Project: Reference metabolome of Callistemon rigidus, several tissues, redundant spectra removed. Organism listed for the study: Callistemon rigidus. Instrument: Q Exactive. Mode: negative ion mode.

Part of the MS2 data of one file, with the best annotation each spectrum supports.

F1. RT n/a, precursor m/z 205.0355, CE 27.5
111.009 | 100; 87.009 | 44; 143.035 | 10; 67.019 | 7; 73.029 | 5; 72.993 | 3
Ion C7H9O7-, likely [M-H]- of C7H10O7; structure open. Likely class: Carboxylic acids and derivatives.
Annotated peaks: 67.019 C4H3O-; 73.029 C3H5O2-; 87.009 C3H3O3-; 111.009 C5H3O3- (loss of C2H6O4); 143.035 C6H7O4- (loss of CH2O3)

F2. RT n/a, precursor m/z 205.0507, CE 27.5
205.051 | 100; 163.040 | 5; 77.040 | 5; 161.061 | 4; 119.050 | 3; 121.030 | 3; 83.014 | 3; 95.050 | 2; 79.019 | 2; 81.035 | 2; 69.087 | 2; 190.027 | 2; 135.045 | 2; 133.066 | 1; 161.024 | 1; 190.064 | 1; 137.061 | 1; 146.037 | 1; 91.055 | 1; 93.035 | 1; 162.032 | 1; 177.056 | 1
Ion formula C11H9O4-; adduct and structure open.
Annotated peaks: 77.040 C6H5-; 79.019 C5H3O-; 81.035 C5H5O-; 83.014 C4H3O2-; 91.055 C7H7-; 93.035 C6H5O-; 119.050 C8H7O- (loss of C3H2O3); 121.030 C7H5O2- (loss of C4H4O2); 133.066 C9H9O- (loss of C2O3); 135.045 C8H7O2- (loss of C3H2O2); 146.037 C9H6O2-•; 161.024 C9H5O3- (loss of C2H4O); 161.061 C10H9O2- (loss of CO2); 162.032 C9H6O3-•; 163.040 C9H7O3- (loss of C2H2O); 177.056 C10H9O3- (loss of CO); 190.027 C10H6O4-•; 205.051 C11H9O4- (precursor)

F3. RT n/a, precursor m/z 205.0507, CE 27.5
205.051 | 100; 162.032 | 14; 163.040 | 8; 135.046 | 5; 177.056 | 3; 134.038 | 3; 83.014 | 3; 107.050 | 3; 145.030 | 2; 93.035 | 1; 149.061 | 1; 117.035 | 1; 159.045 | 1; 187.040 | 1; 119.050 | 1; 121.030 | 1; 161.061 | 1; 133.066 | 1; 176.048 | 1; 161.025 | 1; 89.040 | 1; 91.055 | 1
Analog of Osmundacetone (CC(=O)C=Cc1ccc(O)c(O)c1); mass difference +27.9949, +CO. Likely C11H10O4, observed as [M-H]-. The link is tentative.
Annotated peaks: 91.055 C7H7-; 93.035 C6H5O-; 107.050 C7H7O- (loss of C4H2O3); 117.035 C8H5O- (loss of C3H4O3); 119.050 C8H7O- (loss of C3H2O3); 121.030 C7H5O2- (loss of C4H4O2); 133.066 C9H9O- (loss of C2O3); 134.038 C8H6O2-•; 135.046 C8H7O2- (loss of C3H2O2); 145.030 C9H5O2- (loss of C2H4O2); 149.061 C9H9O2- (loss of C2O2); 159.045 C10H7O2- (loss of CH2O2); 161.025 C9H5O3- (loss of C2H4O); 161.061 C10H9O2- (loss of CO2); 162.032 C9H6O3-•; 163.040 C9H7O3- (loss of C2H2O); 177.056 C10H9O3- (loss of CO); 187.040 C11H7O3- (loss of H2O); 205.051 C11H9O4- (precursor)

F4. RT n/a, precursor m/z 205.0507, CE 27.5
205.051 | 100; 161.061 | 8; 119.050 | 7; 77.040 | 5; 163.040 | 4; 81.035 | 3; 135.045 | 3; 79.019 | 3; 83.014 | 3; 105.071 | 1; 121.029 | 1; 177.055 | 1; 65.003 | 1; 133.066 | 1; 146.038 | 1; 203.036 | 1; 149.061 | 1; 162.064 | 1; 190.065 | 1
Ion formula C11H9O4-; adduct and structure open. Likely class: Benzopyrans.
Annotated peaks: 65.003 C4HO-; 77.040 C6H5-; 79.019 C5H3O-; 81.035 C5H5O-; 83.014 C4H3O2-; 105.071 C8H9- (loss of C3O4); 119.050 C8H7O- (loss of C3H2O3); 121.029 C7H5O2- (loss of C4H4O2); 133.066 C9H9O- (loss of C2O3); 135.045 C8H7O2- (loss of C3H2O2); 146.038 C9H6O2-•; 149.061 C9H9O2- (loss of C2O2); 161.061 C10H9O2- (loss of CO2); 163.040 C9H7O3- (loss of C2H2O); 177.055 C10H9O3- (loss of CO); 205.051 C11H9O4- (precursor)

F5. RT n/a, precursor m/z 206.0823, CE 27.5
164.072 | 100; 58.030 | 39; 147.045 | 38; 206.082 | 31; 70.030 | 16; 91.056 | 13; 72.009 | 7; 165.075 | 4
Putatively N-acetylphenylalanine (C11H13NO3, [M-H]-): CC(=O)NC(Cc1ccccc1)C(=O)O. (Organic acids and derivatives / Carboxylic acids and derivatives).
Annotated peaks: 58.030 C2H4NO-; 70.030 C3H4NO-; 72.009 C2H2NO2-; 91.056 C7H7-; 147.045 C9H7O2- (loss of C2H5NO); 164.072 C9H10NO2- (loss of C2H2O); 206.082 C11H12NO3- (precursor)

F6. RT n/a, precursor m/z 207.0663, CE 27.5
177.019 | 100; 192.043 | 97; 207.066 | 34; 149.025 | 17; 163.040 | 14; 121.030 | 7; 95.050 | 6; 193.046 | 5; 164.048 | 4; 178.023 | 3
Neutral formula C11H12O4 ([M-H]-); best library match Sinapaldehyde, SMILES COc1cc(C=CC=O)cc(OC)c1O. (Benzenoids / Phenols).
Annotated peaks: 121.030 C7H5O2- (loss of C4H6O2); 149.025 C8H5O3- (loss of C3H6O); 177.019 C9H5O4- (loss of C2H6); 192.043 C10H8O4-•; 207.066 C11H11O4- (precursor)

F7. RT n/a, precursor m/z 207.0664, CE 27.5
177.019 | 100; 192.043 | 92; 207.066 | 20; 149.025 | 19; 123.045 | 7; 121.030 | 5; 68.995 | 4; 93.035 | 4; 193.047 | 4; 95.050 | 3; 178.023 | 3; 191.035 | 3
C11H12O4, seen as [M-H]-. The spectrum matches Sinapaldehyde, COc1cc(C=CC=O)cc(OC)c1O (MSI level 2). Compound class: Benzenoids > Phenols.
Annotated peaks: 121.030 C7H5O2- (loss of C4H6O2); 123.045 C7H7O2- (loss of C4H4O2); 149.025 C8H5O3- (loss of C3H6O); 177.019 C9H5O4- (loss of C2H6); 191.035 C10H7O4- (loss of CH4); 192.043 C10H8O4-•; 207.066 C11H11O4- (precursor)

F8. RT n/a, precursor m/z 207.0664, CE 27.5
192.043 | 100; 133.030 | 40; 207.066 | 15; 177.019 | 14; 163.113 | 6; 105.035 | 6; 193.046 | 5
[M-H]- of Methyl ferulate (C11H12O4); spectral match. COC(=O)C=Cc1ccc(O)c(OC)c1. Compound class: Phenylpropanoids and polyketides > Cinnamic acids and derivatives.
Annotated peaks: 105.035 C7H5O-; 133.030 C8H5O2- (loss of C3H6O2); 177.019 C9H5O4- (loss of C2H6); 192.043 C10H8O4-•; 207.066 C11H11O4- (precursor)

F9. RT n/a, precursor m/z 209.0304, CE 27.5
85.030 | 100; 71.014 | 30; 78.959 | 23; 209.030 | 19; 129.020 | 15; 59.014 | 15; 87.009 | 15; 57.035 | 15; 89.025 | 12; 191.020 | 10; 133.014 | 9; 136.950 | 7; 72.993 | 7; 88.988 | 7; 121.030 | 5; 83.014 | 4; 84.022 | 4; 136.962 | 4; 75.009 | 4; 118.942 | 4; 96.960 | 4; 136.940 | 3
[M-H]- of C6H10O8. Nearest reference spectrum Mucic acid, OC(C(O)C(=O)O)C(O)C(O)C(=O)O; the fit is partial, so an isomer is as likely. Class: Organic oxygen compounds > Organooxygen compounds.
Annotated peaks: 57.035 C3H5O-; 59.014 C2H3O2-; 71.014 C3H3O2-; 72.993 C2HO3-; 75.009 C2H3O3-; 83.014 C4H3O2-; 85.030 C4H5O2-; 87.009 C3H3O3-; 89.025 C3H5O3-; 129.020 C5H5O4- (loss of CH4O4); 133.014 C4H5O5- (loss of C2H4O3); 191.020 C6H7O7- (loss of H2O); 209.030 C6H9O8- (precursor)

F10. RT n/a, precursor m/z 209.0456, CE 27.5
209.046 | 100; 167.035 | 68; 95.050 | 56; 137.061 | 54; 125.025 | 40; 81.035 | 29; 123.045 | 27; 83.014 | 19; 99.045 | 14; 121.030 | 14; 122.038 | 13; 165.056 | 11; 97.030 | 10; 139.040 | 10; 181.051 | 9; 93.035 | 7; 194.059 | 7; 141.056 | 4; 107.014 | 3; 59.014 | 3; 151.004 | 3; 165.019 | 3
Ion formula C10H9O5-; adduct and structure open.
Annotated peaks: 59.014 C2H3O2-; 81.035 C5H5O-; 83.014 C4H3O2-; 93.035 C6H5O-; 95.050 C6H7O-; 97.030 C5H5O2-; 121.030 C7H5O2- (loss of C3H4O3); 122.038 C7H6O2-•; 123.045 C7H7O2- (loss of C3H2O3); 125.025 C6H5O3- (loss of C4H4O2); 137.061 C8H9O2- (loss of C2O3); 139.040 C7H7O3- (loss of C3H2O2); 165.019 C8H5O4- (loss of C2H4O); 165.056 C9H9O3- (loss of CO2); 167.035 C8H7O4- (loss of C2H2O); 181.051 C9H9O4- (loss of CO); 209.046 C10H9O5- (precursor)

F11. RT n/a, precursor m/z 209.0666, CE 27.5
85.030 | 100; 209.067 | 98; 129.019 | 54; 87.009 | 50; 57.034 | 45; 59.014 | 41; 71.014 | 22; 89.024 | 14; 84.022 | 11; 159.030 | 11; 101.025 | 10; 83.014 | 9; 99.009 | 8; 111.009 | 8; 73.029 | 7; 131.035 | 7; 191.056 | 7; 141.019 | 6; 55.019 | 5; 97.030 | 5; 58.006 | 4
Ion C7H13O7-, likely [M-H]- of C7H14O7; structure open.
Candidates for C7H14O7 [M-H]-, with the chance of each: 12% 2,4,5,6-tetrahydroxy-3-methoxyhexanoic acid, COC(C(O)C(=O)O)C(O)C(O)CO (in silico); 3% COC(CO)C(O)C(O)C(O)C(=O)O (in silico); 85% other
Annotated peaks: 55.019 C3H3O-; 57.034 C3H5O-; 59.014 C2H3O2-; 71.014 C3H3O2-; 73.029 C3H5O2-; 83.014 C4H3O2-; 85.030 C4H5O2-; 87.009 C3H3O3-; 89.024 C3H5O3-; 97.030 C5H5O2-; 99.009 C4H3O3-; 101.025 C4H5O3-; 111.009 C5H3O3- (loss of C2H10O4); 129.019 C5H5O4- (loss of C2H8O3); 131.035 C5H7O4- (loss of C2H6O3); 141.019 C6H5O4- (loss of CH8O3); 159.030 C6H7O5- (loss of CH6O2); 191.056 C7H11O6- (loss of H2O); 209.067 C7H13O7- (precursor)

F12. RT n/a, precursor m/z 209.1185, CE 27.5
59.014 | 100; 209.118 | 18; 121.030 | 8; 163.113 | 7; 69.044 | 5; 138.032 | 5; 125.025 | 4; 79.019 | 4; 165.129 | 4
[M-H]- of C12H18O3. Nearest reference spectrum Jasmonic acid, CCC=CCC1C(=O)CCC1CC(=O)O; the fit is partial, so an isomer is as likely. Belongs to Lipids and lipid-like molecules > Fatty Acyls.
Annotated peaks: 59.014 C2H3O2-; 165.129 C11H17O- (loss of CO2); 209.118 C12H17O3- (precursor)

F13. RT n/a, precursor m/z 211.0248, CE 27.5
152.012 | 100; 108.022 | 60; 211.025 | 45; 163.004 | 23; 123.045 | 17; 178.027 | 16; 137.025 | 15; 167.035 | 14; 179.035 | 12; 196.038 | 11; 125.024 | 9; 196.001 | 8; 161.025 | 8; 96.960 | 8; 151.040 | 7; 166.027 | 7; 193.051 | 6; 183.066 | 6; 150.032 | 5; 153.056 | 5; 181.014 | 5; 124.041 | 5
Ion C9H7O6-, likely [M-H]- of C9H8O6; structure open. Likely class: Benzene and substituted derivatives.
Candidates for C9H8O6 [M-H]-, with the chance of each: 10% 5-Carboxyvanillic acid, COc1cc(C(=O)O)cc(C(=O)O)c1O; 90% other
Annotated peaks: 108.022 C6H4O2-•; 123.045 C7H7O2- (loss of C2O4); 125.024 C6H5O3- (loss of C3H2O3); 137.025 C7H5O3- (loss of C2H2O3); 152.012 C7H4O4-•; 167.035 C8H7O4- (loss of CO2); 181.014 C8H5O5- (loss of CH2O); 211.025 C9H7O6- (precursor)

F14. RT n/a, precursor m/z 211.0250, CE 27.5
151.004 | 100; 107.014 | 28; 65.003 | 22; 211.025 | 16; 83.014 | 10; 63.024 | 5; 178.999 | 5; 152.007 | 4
Ion formula C9H7O6-; adduct and structure open.
Annotated peaks: 63.024 C5H3-; 65.003 C4HO-; 83.014 C4H3O2-; 211.025 C9H7O6- (precursor)

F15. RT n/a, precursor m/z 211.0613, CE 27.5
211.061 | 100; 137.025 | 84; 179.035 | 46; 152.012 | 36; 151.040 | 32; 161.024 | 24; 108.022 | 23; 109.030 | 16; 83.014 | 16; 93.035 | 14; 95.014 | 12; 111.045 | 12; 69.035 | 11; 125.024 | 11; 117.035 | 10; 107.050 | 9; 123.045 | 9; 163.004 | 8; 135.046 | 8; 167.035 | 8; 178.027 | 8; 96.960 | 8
Ion formula C10H11O5-; adduct and structure open.
Annotated peaks: 69.035 C4H5O-; 83.014 C4H3O2-; 93.035 C6H5O-; 95.014 C5H3O2-; 107.050 C7H7O-; 108.022 C6H4O2-•; 109.030 C6H5O2-; 111.045 C6H7O2-; 117.035 C8H5O- (loss of C2H6O4); 123.045 C7H7O2- (loss of C3H4O3); 125.024 C6H5O3- (loss of C4H6O2); 135.046 C8H7O2- (loss of C2H4O3); 137.025 C7H5O3- (loss of C3H6O2); 151.040 C8H7O3- (loss of C2H4O2); 152.012 C7H4O4-•; 161.024 C9H5O3- (loss of CH6O2); 167.035 C8H7O4- (loss of C2H4O); 179.035 C9H7O4- (loss of CH4O); 211.061 C10H11O5- (precursor)

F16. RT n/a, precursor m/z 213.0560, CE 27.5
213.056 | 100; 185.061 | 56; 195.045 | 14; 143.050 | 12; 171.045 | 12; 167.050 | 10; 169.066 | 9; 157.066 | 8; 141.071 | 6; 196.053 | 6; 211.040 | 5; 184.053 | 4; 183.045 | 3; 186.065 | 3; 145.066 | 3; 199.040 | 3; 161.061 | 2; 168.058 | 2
Ion formula C13H9O3-; adduct and structure open.
Annotated peaks: 141.071 C11H9- (loss of C2O3); 143.050 C10H7O- (loss of C3H2O2); 157.066 C11H9O- (loss of C2O2); 167.050 C12H7O- (loss of CH2O2); 169.066 C12H9O- (loss of CO2); 171.045 C11H7O2- (loss of C2H2O); 183.045 C12H7O2- (loss of CH2O); 185.061 C12H9O2- (loss of CO); 195.045 C13H7O2- (loss of H2O); 196.053 C13H8O2-•; 199.040 C12H7O3- (loss of CH2); 213.056 C13H9O3- (precursor)

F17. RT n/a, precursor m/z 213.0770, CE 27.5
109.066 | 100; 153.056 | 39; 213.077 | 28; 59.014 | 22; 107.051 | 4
Ion formula C10H13O5-; adduct and structure open.
Annotated peaks: 59.014 C2H3O2-; 109.066 C7H9O-; 153.056 C8H9O3- (loss of C2H4O2); 213.077 C10H13O5- (precursor)

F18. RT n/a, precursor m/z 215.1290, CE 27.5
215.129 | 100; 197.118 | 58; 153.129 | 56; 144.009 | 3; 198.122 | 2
Putatively Undecanedioic acid (C11H20O4, [M-H]-): C(CCCCCCC(=O)O)CCC(=O)O Shorthand FA 11:1;O2. (Lipids and lipid-like molecules > Fatty Acyls).
Annotated peaks: 153.129 C10H17O- (loss of CH2O3); 197.118 C11H17O3- (loss of H2O); 215.129 C11H19O4- (precursor)

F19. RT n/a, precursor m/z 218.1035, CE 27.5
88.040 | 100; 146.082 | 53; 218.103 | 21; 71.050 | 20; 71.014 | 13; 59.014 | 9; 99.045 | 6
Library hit: pantothenic acid; C9H17NO5; [M-H]-; C(=O)(O)CCNC(=O)C(O)C(C)(C)CO. Class: Organic oxygen compounds > Organooxygen compounds.
Annotated peaks: 59.014 C2H3O2- acetate or sugar cross-ring ion; 71.014 C3H3O2-; 71.050 C4H7O-; 88.040 C3H6NO2-; 99.045 C5H7O2-; 146.082 C6H12NO3- (loss of C3H4O2); 218.103 C9H16NO5- (precursor)

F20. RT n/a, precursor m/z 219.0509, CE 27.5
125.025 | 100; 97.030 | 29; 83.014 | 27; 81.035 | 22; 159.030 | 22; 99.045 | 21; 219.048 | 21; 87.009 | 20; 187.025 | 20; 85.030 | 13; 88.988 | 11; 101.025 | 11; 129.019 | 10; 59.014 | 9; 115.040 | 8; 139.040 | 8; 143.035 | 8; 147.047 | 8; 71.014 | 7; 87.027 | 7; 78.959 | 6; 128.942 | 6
Ion formula C8H11O7-; adduct and structure open. Likely class: Carboxylic acids and derivatives.
Annotated peaks: 59.014 C2H3O2-; 71.014 C3H3O2-; 81.035 C5H5O-; 83.014 C4H3O2-; 85.030 C4H5O2-; 87.009 C3H3O3-; 88.988 C2HO4-; 97.030 C5H5O2-; 99.045 C5H7O2-; 101.025 C4H5O3-; 115.040 C5H7O3-; 125.025 C6H5O3- (loss of C2H6O4); 129.019 C5H5O4- (loss of C3H6O3); 139.040 C7H7O3- (loss of CH4O4); 143.035 C6H7O4- (loss of C2H4O3); 159.030 C6H7O5- (loss of C2H4O2); 187.025 C7H7O6- (loss of CH4O)

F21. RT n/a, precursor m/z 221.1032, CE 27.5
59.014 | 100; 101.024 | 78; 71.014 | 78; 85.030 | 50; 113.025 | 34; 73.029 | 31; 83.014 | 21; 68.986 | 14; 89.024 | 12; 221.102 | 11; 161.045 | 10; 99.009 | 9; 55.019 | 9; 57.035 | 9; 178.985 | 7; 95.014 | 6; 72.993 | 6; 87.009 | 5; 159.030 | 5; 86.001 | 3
Ion C9H17O6-, likely [M-H]- of C9H18O6; structure open. Likely class: Organooxygen compounds.
Candidates for C9H18O6 [M-H]-, with the chance of each: 24% 2-(hydroxymethyl)-6-propan-2-yloxyoxane-3,4,5-triol, CC(C)OC1OC(CO)C(O)C(O)C1O; 10% 2-(hydroxymethyl)-6-propoxyoxane-3,4,5-triol, CCCOC1OC(CO)C(O)C(O)C1O; 66% other
Annotated peaks: 55.019 C3H3O-; 57.035 C3H5O-; 59.014 C2H3O2-; 71.014 C3H3O2-; 72.993 C2HO3-; 73.029 C3H5O2-; 83.014 C4H3O2-; 85.030 C4H5O2-; 87.009 C3H3O3-; 89.024 C3H5O3-; 95.014 C5H3O2-; 99.009 C4H3O3-; 101.024 C4H5O3-; 113.025 C5H5O3-; 159.030 C6H7O5- (loss of C3H10O); 161.045 C6H9O5- (loss of C3H8O); 221.102 C9H17O6- (precursor)

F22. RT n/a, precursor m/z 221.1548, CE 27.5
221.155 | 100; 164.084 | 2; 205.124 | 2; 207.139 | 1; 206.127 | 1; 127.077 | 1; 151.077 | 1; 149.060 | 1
Ion formula C14H21O2-; adduct and structure open. Likely class: Benzene and substituted derivatives.
Annotated peaks: 127.077 C7H11O2- (loss of C7H10); 151.077 C9H11O2- (loss of C5H10); 164.084 C10H12O2-•; 205.124 C13H17O2- (loss of CH4); 207.139 C13H19O2- (loss of CH2); 221.155 C14H21O2- (precursor)

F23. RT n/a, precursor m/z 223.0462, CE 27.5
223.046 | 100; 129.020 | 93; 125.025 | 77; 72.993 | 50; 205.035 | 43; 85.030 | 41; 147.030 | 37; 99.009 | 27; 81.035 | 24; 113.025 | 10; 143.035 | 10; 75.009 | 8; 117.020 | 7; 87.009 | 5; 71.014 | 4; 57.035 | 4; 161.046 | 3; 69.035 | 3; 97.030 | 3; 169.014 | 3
Ion C7H11O8-, likely [M-H]- of C7H12O8; structure open. Likely class: Hydroxy acids and derivatives.
Candidates for C7H12O8 [M-H]-, with the chance of each: 13% 2,3,4,5-tetrahydroxyheptanedioic acid, O=C(O)CC(O)C(O)C(O)C(O)C(=O)O; 12% 2,3,4,6-tetrahydroxyheptanedioic acid, O=C(O)C(O)CC(O)C(O)C(O)C(=O)O (in silico); 5% 3-(1,2-dihydroxyethyl)-2,4-dihydroxypentanedioic acid, O=C(O)C(O)C(C(O)CO)C(O)C(=O)O; 4% 2,3,4,5-tetrahydroxy-5-(3-hydroxyoxiran-2-yl)pentanoic acid, O=C(O)C(O)C(O)C(O)C(O)C1OC1O; 66% other
Annotated peaks: 57.035 C3H5O-; 71.014 C3H3O2-; 72.993 C2HO3-; 75.009 C2H3O3-; 81.035 C5H5O-; 85.030 C4H5O2-; 87.009 C3H3O3-; 99.009 C4H3O3-; 113.025 C5H5O3-; 117.020 C4H5O4-; 125.025 C6H5O3- (loss of CH6O5); 129.020 C5H5O4- (loss of C2H6O4); 143.035 C6H7O4- (loss of CH4O4); 147.030 C5H7O5- (loss of C2H4O3); 205.035 C7H9O7- (loss of H2O); 223.046 C7H11O8- (precursor)

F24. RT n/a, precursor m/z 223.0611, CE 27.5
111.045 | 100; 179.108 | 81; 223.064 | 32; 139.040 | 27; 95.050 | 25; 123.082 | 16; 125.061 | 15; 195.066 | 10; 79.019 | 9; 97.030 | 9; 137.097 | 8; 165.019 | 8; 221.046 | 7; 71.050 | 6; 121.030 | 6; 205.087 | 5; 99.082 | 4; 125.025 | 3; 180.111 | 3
Ion formula C11H11O5-; adduct and structure open.
Annotated peaks: 71.050 C4H7O-; 79.019 C5H3O-; 95.050 C6H7O-; 97.030 C5H5O2-; 111.045 C6H7O2-; 121.030 C7H5O2-; 123.082 C8H11O- (loss of C3O4); 125.061 C7H9O2- (loss of C4H2O3); 139.040 C7H7O3- (loss of C4H4O2); 165.019 C8H5O4- (loss of C3H6O); 195.066 C10H11O4- (loss of CO); 223.064 C11H11O5- (precursor)

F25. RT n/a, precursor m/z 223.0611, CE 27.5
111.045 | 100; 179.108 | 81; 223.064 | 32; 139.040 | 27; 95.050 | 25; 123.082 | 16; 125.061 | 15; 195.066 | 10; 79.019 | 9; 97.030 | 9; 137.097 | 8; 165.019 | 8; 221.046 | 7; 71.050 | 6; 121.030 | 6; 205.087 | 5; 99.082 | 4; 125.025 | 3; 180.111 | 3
Ion formula C11H11O5-; adduct and structure open.
Annotated peaks: 71.050 C4H7O-; 79.019 C5H3O-; 95.050 C6H7O-; 97.030 C5H5O2-; 111.045 C6H7O2-; 121.030 C7H5O2-; 123.082 C8H11O- (loss of C3O4); 125.061 C7H9O2- (loss of C4H2O3); 139.040 C7H7O3- (loss of C4H4O2); 165.019 C8H5O4- (loss of C3H6O); 195.066 C10H11O4- (loss of CO); 223.064 C11H11O5- (precursor)
